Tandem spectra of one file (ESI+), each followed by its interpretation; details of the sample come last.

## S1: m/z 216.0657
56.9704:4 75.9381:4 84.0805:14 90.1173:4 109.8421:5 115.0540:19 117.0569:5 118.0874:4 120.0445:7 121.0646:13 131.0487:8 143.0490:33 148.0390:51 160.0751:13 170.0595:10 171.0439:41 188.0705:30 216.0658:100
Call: Ion C12H10NO3+, likely [M+H]+ of C12H9NO3; structure open. (p = 0.86). Eluted at 4.9 min.
Peak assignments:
- 216.0658 precursor
- 188.0705 C11H10NO2+
- 171.0439 C11H7O2+
- 170.0595 C11H8NO+
- 160.0751 C10H10NO+
- 148.0390 C8H6NO2+
- 143.0490 C10H7O+
- 131.0487 C9H7O+
- 120.0445 C7H6NO+
- 115.0540 C9H7+

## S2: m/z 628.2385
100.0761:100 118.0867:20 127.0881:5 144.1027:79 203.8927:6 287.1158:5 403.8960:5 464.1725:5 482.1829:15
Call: Not annotated. Eluted at 5.1 min.

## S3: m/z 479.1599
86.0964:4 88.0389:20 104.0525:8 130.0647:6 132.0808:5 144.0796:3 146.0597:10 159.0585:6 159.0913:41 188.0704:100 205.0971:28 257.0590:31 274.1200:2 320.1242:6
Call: Ion C21H27N4O7S+, likely [M+H]+ of C21H26N4O7S; structure open. Class: Polypeptides. (p = 0.99). Eluted at 5.2 min.
Ranked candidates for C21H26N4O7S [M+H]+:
- CSCCC(NC=O)C(=O)NC(CC(=O)O)C(=O)NC(Cc1c[nH]c2ccccc12)C(=O)O (in silico), p=22%
- not listed, p=78%
Peak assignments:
- 320.1242 C15H18N3O5+
- 205.0971 C11H13N2O2+
- 188.0704 C11H10NO2+
- 159.0913 C10H11N2+
- 159.0585 C6H11N2OS+
- 146.0597 C9H8NO+
- 132.0808 C9H10N+
- 130.0647 C9H8N+
- 104.0525 C4H10NS+
- 88.0389 C3H6NO2+

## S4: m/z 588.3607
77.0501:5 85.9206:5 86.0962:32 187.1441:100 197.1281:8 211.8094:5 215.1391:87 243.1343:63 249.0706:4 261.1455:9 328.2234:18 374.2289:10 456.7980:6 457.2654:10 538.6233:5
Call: Ion C27H50N5O9+, likely [M+H]+ of C27H49N5O9; structure open. (p = 0.97). Eluted at 5.3 min.
Peak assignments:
- 457.2654 C21H37N4O7+
- 328.2234 C16H30N3O4+
- 249.0706 C8H13N2O7+
- 243.1343 C11H19N2O4+
- 215.1391 C10H19N2O3+
- 197.1281 C10H17N2O2+
- 187.1441 C9H19N2O2+
- 86.0962 C5H12N+

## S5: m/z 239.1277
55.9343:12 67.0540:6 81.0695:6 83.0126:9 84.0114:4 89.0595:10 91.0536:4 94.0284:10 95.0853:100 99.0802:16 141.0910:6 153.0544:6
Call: Ion C13H19O4+, likely [M+H]+ of C13H18O4; structure open. (p = 0.97). Eluted at 5.4 min.
Peak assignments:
- 153.0544 C8H9O3+
- 141.0910 C8H13O2+
- 99.0802 C6H11O+
- 95.0853 C7H11+
- 91.0536 C7H7+
- 89.0595 C4H9O2+
- 83.0126 C4H3O2+
- 81.0695 C6H9+
- 67.0540 C5H7+

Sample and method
Source: Amycolatopsis japonicum
Acquired on: Orbitrap ID-X
Preparation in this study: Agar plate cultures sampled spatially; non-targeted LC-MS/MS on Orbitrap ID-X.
Setting: agar plate
Project: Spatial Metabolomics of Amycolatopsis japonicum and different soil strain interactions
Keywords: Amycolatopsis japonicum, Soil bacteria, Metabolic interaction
